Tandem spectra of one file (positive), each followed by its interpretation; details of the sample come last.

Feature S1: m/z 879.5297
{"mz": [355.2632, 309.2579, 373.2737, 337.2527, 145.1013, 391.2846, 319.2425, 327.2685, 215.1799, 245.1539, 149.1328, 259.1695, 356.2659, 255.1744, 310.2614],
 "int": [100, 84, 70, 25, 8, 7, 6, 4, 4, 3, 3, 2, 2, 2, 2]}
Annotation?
No confident match or formula. Eluted at 913 s.

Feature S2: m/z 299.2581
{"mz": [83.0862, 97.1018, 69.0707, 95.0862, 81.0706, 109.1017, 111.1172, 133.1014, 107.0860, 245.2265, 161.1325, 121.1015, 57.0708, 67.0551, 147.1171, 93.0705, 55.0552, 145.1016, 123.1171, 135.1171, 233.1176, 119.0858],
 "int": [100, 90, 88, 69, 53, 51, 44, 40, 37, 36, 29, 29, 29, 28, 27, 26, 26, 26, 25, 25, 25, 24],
 "assignment": ["C6H11+", "C7H13+", "C5H9+", "C7H11+", "C6H9+", "C8H13+", "C8H15+", "C10H13+", "C8H11+", "C18H29+", "C12H17+", "C9H13+", "C4H9+", "C5H7+", "C11H15+", "C7H9+", "C4H7+", "C11H13+", "C9H15+", "C10H15+", "", "C9H11+"]}
What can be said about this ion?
Composition C18H35O3+; not identified further. (p = 1.00). Eluted at 902 s.

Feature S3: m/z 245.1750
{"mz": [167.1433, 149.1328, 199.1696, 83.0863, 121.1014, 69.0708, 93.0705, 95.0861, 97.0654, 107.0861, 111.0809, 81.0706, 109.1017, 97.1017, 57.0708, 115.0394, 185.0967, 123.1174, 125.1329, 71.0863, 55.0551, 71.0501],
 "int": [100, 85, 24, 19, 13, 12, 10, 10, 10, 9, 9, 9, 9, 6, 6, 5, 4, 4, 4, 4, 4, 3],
 "assignment": ["C11H19O+", "C11H17+", "C12H23O2+", "C6H11+", "C9H13+", "C5H9+", "C7H9+", "C7H11+", "C6H9O+", "C8H11+", "C7H11O+", "C6H9+", "C8H13+", "C7H13+", "C4H9+", "", "", "C9H15+", "C9H17+", "C5H11+", "C4H7+", "C4H7O+"]}
What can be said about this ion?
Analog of Dodecanedioic acid (O=C(O)CCCCCCCCCCC(=O)O); mass difference +14.0157, +CH2. Likely C13H24O4, observed as [M+H]+. Reads as one more CH2 (methylated form or homolog). The link is tentative. Eluted at 911 s.

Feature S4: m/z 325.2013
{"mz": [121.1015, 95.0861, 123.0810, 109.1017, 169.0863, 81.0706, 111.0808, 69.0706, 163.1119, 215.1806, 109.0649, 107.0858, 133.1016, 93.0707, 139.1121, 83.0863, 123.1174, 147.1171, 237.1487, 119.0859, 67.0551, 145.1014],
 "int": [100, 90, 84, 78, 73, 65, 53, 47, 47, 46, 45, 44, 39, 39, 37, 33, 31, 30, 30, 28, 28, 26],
 "assignment": ["C9H13+", "C7H11+", "C8H11O+", "C8H13+", "C9H13O3+", "C6H9+", "C7H11O+", "C5H9+", "C11H15O+", "C16H23+", "C7H9O+", "C8H11+", "C10H13+", "C7H9+", "C9H15O+", "C6H11+", "C9H15+", "C11H15+", "C14H21O3+", "C9H11+", "C5H7+", "C11H13+"]}
Identity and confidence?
Ion C18H29O5+, likely [M+H]+ of C18H28O5; structure open. (p = 0.79). Eluted at 913 s.

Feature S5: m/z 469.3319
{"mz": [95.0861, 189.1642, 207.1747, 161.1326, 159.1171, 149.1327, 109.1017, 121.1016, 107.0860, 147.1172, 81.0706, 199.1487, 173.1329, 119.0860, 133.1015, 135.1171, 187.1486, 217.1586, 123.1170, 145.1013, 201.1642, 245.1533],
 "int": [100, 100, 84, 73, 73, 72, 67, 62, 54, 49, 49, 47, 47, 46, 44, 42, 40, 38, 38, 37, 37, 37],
 "assignment": ["C7H11+", "C14H21+", "C14H23O+", "C12H17+", "C12H15+", "C11H17+", "C8H13+", "C9H13+", "C8H11+", "C11H15+", "C6H9+", "C15H19+", "C13H17+", "C9H11+", "C10H13+", "C10H15+", "C14H19+", "C15H21O+", "C9H15+", "C11H13+", "C15H21+", ""]}
What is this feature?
Composition C30H45O4+; not identified further. Likely class: Prenol lipids. (p = 1.00). Eluted at 905 s.

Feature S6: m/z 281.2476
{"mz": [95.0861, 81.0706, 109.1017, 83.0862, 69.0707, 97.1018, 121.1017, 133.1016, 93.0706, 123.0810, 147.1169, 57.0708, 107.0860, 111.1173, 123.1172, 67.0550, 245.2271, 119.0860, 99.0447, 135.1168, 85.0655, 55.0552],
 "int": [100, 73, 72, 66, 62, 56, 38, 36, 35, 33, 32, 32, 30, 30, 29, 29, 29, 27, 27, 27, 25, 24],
 "assignment": ["C7H11+", "C6H9+", "C8H13+", "C6H11+", "C5H9+", "C7H13+", "C9H13+", "C10H13+", "C7H9+", "C8H11O+", "C11H15+", "C4H9+", "C8H11+", "C8H15+", "C9H15+", "C5H7+", "C18H29+", "C9H11+", "C5H7O2+", "C10H15+", "C5H9O+", "C4H7+"]}
Best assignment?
Composition C18H33O2+; not identified further. (p = 1.00). Eluted at 903 s.

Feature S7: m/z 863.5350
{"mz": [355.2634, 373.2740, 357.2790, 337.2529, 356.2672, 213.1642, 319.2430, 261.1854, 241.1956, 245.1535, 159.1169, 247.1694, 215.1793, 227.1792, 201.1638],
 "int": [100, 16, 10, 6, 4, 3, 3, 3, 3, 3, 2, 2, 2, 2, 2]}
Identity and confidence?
No confident match or formula. Eluted at 905 s.

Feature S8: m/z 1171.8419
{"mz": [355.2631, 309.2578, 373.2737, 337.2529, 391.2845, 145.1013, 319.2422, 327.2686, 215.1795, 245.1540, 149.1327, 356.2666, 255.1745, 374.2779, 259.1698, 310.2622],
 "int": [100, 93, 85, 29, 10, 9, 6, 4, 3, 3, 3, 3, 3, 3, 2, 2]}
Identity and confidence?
Unknown. Eluted at 917 s.

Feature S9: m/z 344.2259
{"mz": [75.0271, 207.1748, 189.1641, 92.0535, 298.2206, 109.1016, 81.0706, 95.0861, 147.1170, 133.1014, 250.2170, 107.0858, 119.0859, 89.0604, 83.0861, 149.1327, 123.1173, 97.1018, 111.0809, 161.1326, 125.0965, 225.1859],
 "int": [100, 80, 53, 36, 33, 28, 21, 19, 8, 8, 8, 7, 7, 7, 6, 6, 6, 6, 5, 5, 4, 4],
 "assignment": ["C3H7S+", "C14H23O+", "C14H21+", "C3H10NS+", "C17H32NOS+", "C8H13+", "C6H9+", "C7H11+", "C11H15+", "C10H13+", "C16H28NO+", "C8H11+", "C9H11+", "", "C6H11+", "C11H17+", "C9H15+", "C7H13+", "C7H11O+", "C12H17+", "C8H13O+", "C14H25O2+"]}
Best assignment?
Ion C18H34NO3S+, likely [M+H]+ of C18H33NO3S; structure open. (p = 0.93). Eluted at 907 s.

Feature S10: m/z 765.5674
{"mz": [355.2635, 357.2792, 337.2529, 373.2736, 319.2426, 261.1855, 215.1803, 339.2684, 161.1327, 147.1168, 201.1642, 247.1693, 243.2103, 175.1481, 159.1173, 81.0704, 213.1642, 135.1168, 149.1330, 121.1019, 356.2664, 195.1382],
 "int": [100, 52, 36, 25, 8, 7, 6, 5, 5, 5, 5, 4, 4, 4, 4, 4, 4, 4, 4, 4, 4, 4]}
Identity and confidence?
No annotation. Eluted at 906 s.

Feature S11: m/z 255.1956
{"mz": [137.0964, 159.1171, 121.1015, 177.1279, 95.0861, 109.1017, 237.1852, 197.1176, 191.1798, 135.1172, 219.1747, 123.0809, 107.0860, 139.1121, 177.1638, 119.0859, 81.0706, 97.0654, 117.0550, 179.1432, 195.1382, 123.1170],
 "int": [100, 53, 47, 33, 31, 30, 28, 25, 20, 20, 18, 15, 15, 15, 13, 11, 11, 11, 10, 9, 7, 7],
 "assignment": ["C9H13O+", "C12H15+", "C9H13+", "C12H17O+", "C7H11+", "C8H13+", "C15H25O2+", "C11H17O3+", "C14H23+", "C10H15+", "C15H23O+", "C8H11O+", "C8H11+", "C9H15O+", "C13H21+", "C9H11+", "C6H9+", "C6H9O+", "C5H9O3+", "C12H19O+", "C12H19O2+", "C9H15+"]}
What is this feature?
Composition C15H27O3+; not identified further. (p = 1.00). Eluted at 906 s.

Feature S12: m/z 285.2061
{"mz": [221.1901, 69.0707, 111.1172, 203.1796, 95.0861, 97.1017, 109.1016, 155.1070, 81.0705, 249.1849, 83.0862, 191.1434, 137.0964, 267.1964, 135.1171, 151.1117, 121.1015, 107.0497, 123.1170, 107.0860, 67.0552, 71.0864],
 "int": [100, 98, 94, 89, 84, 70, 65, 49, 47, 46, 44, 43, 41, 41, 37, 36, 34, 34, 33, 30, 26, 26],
 "assignment": ["C15H25O+", "C5H9+", "C8H15+", "C15H23+", "C7H11+", "C7H13+", "C8H13+", "C9H15O2+", "C6H9+", "C16H25O2+", "C6H11+", "", "C9H13O+", "C16H27O3+", "C10H15+", "C10H15O+", "C9H13+", "", "C9H15+", "C8H11+", "C5H7+", "C5H11+"]}
Annotation?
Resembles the [M+H]+ spectrum of Dodecanedioic acid (O=C(O)CCCCCCCCCCC(=O)O, m/z 231.1591); the precursor differs by +C4H6. Ion C16H29O4+, neutral C16H28O4. The scaffold is a hypothesis. Eluted at 901 s.

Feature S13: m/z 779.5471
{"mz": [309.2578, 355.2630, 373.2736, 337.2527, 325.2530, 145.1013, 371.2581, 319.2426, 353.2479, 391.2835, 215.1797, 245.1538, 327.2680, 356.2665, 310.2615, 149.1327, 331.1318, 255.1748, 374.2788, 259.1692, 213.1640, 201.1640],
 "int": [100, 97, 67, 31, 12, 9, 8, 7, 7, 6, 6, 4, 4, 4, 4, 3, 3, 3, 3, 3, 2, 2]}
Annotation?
No annotation. Eluted at 915 s.

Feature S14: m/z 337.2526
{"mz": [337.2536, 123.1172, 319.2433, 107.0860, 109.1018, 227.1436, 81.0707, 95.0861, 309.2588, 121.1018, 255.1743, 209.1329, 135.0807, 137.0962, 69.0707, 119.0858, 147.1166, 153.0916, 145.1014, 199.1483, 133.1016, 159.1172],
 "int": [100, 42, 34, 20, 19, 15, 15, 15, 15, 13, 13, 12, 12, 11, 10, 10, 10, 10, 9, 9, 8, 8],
 "assignment": ["precursor", "C9H15+", "C24H31+", "C8H11+", "C8H13+", "C16H19O+", "C6H9+", "C7H11+", "C23H33+", "C9H13+", "C18H23O+", "C16H17+", "C9H11O+", "C9H13O+", "C5H9+", "C9H11+", "C11H15+", "", "C11H13+", "C15H19+", "C10H13+", "C12H15+"]}
Annotation?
Ion formula probably C24H33O+. May be an in-source fragment. (p = 0.57). Eluted at 917 s.

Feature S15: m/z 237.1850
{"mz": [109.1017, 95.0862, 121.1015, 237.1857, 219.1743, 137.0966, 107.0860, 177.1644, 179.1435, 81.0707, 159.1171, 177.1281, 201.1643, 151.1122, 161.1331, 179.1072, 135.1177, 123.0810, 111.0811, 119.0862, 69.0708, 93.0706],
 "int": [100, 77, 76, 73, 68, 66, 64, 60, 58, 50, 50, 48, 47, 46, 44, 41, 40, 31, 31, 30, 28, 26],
 "assignment": ["C8H13+", "C7H11+", "C9H13+", "precursor", "C15H23O+", "C9H13O+", "C8H11+", "C13H21+", "C12H19O+", "C6H9+", "C12H15+", "C12H17O+", "C15H21+", "C10H15O+", "C12H17+", "C11H15O2+", "C10H15+", "C8H11O+", "C7H11O+", "C9H11+", "C5H9+", "C7H9+"]}
What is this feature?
Composition C15H25O2+; not identified further. (p = 0.99). Eluted at 912 s.

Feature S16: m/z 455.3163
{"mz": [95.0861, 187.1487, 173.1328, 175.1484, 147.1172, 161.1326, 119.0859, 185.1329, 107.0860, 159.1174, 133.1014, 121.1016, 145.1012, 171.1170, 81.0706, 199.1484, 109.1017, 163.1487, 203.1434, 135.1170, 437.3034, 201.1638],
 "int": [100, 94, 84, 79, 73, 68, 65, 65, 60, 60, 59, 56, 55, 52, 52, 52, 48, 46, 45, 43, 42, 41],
 "assignment": ["C7H11+", "C14H19+", "C13H17+", "C13H19+", "C11H15+", "C12H17+", "C9H11+", "C14H17+", "C8H11+", "C12H15+", "C10H13+", "C9H13+", "C11H13+", "C13H15+", "C6H9+", "C15H19+", "C8H13+", "C12H19+", "C14H19O+", "C10H15+", "", "C15H21+"]}
Which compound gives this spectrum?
Composition C29H43O4+; not identified further. (p = 1.00). Eluted at 906 s.

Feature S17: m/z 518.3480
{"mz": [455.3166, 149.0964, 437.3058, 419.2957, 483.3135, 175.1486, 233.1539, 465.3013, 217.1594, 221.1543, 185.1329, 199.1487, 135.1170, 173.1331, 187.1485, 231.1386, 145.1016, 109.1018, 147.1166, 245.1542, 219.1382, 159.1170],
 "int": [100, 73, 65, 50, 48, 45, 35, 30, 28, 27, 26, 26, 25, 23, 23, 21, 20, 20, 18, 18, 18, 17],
 "assignment": ["C29H43O4+", "C10H13O+", "C29H41O3+", "C29H39O2+", "C30H43O5+", "C13H19+", "C15H21O2+", "C30H41O4+", "C15H21O+", "C14H21O2+", "C14H17+", "C15H19+", "C10H15+", "C13H17+", "C14H19+", "C15H19O2+", "C11H13+", "C8H13+", "C11H15+", "C16H21O2+", "C14H19O2+", "C12H15+"]}
Which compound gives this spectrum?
Composition C30H48NO6+; not identified further. (p = 0.99). Eluted at 902 s.

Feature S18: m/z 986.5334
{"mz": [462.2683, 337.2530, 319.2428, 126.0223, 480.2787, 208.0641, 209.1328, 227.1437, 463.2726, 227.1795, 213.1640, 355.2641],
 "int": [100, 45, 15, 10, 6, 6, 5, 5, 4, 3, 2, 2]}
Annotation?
Unknown. Eluted at 917 s.

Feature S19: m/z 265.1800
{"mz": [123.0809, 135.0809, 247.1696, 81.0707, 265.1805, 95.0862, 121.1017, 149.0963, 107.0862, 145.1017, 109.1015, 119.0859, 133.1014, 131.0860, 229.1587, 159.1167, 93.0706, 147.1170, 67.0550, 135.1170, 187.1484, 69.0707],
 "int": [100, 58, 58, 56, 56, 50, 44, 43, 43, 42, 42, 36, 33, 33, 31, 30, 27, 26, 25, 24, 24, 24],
 "assignment": ["C8H11O+", "C9H11O+", "C16H23O2+", "C6H9+", "precursor", "C7H11+", "C9H13+", "C10H13O+", "C8H11+", "C11H13+", "C8H13+", "C9H11+", "C10H13+", "C10H11+", "C16H21O+", "C12H15+", "C7H9+", "C11H15+", "C5H7+", "C10H15+", "C14H19+", "C5H9+"]}
Annotation?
Composition C16H25O3+; not identified further. (p = 1.00). Eluted at 906 s.

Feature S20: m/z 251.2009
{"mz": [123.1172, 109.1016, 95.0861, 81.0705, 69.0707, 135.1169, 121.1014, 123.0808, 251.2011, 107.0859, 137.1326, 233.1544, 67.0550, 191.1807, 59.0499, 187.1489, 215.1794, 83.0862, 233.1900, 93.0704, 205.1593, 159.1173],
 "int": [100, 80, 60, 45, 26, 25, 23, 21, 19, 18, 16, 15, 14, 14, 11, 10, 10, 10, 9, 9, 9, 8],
 "assignment": ["C9H15+", "C8H13+", "C7H11+", "C6H9+", "C5H9+", "C10H15+", "C9H13+", "C8H11O+", "precursor", "C8H11+", "C10H17+", "", "C5H7+", "C14H23+", "C3H7O+", "C14H19+", "C16H23+", "C6H11+", "C16H25O+", "C7H9+", "C14H21O+", ""]}
Annotation?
Composition C16H27O2+; not identified further. Likely class: Fatty Acyls. (p = 1.00). Eluted at 906 s.

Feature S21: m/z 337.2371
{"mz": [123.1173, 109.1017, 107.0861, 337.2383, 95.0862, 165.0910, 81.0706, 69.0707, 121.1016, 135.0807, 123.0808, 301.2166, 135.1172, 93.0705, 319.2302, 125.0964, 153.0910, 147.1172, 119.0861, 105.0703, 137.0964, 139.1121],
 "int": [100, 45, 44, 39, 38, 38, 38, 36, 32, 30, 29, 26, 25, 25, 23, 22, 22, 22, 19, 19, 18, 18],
 "assignment": ["C9H15+", "C8H13+", "C8H11+", "precursor", "C7H11+", "C10H13O2+", "C6H9+", "C5H9+", "C9H13+", "C9H11O+", "C8H11O+", "C20H29O2+", "C10H15+", "C7H9+", "", "C8H13O+", "C9H13O2+", "C11H15+", "C9H11+", "C8H9+", "C9H13O+", "C9H15O+"]}
What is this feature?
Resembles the [M+H-2H2O]+ spectrum of FA 18:2;O3 (m/z 293.2111); the precursor differs by +C2H4O. That gives C20H33O4+. The link is tentative. Eluted at 902 s.

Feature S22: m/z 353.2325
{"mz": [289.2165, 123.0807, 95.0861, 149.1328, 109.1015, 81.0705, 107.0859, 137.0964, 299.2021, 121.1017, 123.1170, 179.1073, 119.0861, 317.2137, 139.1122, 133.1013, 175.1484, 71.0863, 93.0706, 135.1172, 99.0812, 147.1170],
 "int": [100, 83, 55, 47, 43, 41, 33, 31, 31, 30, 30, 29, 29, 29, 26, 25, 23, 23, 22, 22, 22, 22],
 "assignment": ["C19H29O2+", "C8H11O+", "C7H11+", "C11H17+", "C8H13+", "C6H9+", "C8H11+", "C9H13O+", "C20H27O2+", "C9H13+", "C9H15+", "C11H15O2+", "C9H11+", "C20H29O3+", "C9H15O+", "C10H13+", "C13H19+", "C5H11+", "C7H9+", "C10H15+", "C6H11O+", "C11H15+"]}
Annotation?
Ion C20H33O5+, likely [M+H]+ of C20H32O5; structure open. Likely class: Prenol lipids. (p = 0.90). Eluted at 910 s.

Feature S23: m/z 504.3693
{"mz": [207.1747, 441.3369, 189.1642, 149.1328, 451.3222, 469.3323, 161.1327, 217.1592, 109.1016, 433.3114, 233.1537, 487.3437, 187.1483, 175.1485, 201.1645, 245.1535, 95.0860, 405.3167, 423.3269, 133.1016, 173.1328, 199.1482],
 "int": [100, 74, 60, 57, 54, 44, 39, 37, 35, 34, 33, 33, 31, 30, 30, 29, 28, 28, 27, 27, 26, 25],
 "assignment": ["C14H23O+", "C29H45O3+", "C14H21+", "C11H17+", "C30H43O3+", "C30H45O4+", "C12H17+", "C15H21O+", "C8H13+", "C30H41O2+", "C15H21O2+", "C30H47O5+", "C14H19+", "C13H19+", "C15H21+", "C16H21O2+", "C7H11+", "C29H41O+", "C29H43O2+", "C10H13+", "C13H17+", "C15H19+"]}
Which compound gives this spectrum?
Composition C30H50NO5+; not identified further. (p = 0.99). Eluted at 906 s.

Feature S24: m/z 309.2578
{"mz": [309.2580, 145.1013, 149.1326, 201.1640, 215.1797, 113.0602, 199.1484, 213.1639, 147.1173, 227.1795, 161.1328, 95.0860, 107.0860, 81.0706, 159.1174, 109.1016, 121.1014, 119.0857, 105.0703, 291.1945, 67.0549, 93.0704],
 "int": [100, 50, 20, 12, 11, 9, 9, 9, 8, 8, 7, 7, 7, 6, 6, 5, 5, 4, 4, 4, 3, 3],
 "assignment": ["precursor", "C11H13+", "C11H17+", "C15H21+", "C16H23+", "", "C15H19+", "C16H21+", "C11H15+", "C17H23+", "C12H17+", "C7H11+", "C8H11+", "C6H9+", "C12H15+", "C8H13+", "C9H13+", "C9H11+", "C8H9+", "", "C5H7+", "C7H9+"]}
Which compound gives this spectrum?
Composition C23H33+; not identified further. May be an in-source fragment. (p = 0.95). Eluted at 915 s.

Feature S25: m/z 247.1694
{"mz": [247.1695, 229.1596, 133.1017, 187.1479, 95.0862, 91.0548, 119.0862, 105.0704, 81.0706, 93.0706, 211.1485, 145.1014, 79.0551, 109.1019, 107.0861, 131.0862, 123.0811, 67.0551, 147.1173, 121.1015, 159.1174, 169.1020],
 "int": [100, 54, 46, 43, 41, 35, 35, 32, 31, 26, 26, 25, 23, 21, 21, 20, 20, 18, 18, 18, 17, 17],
 "assignment": ["precursor", "C16H21O+", "C10H13+", "C14H19+", "C7H11+", "C7H7+", "C9H11+", "C8H9+", "C6H9+", "C7H9+", "C16H19+", "C11H13+", "C6H7+", "C8H13+", "C8H11+", "C10H11+", "C8H11O+", "C5H7+", "C11H15+", "C9H13+", "C12H15+", "C13H13+"]}
What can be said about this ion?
Composition C16H23O2+; not identified further. May be an in-source fragment. (p = 1.00) Possibly an in-source product of S19. Eluted at 907 s.

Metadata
Species: Mus musculus
Acquired on: Q-Exactive
Study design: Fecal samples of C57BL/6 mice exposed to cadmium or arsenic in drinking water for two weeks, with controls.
Sample metadata: material: feces; time: 2 weeks exposure; medium: drinking water; strain: C57BL/6; method: nanoLC Q-Exactive positive DDA
Dataset: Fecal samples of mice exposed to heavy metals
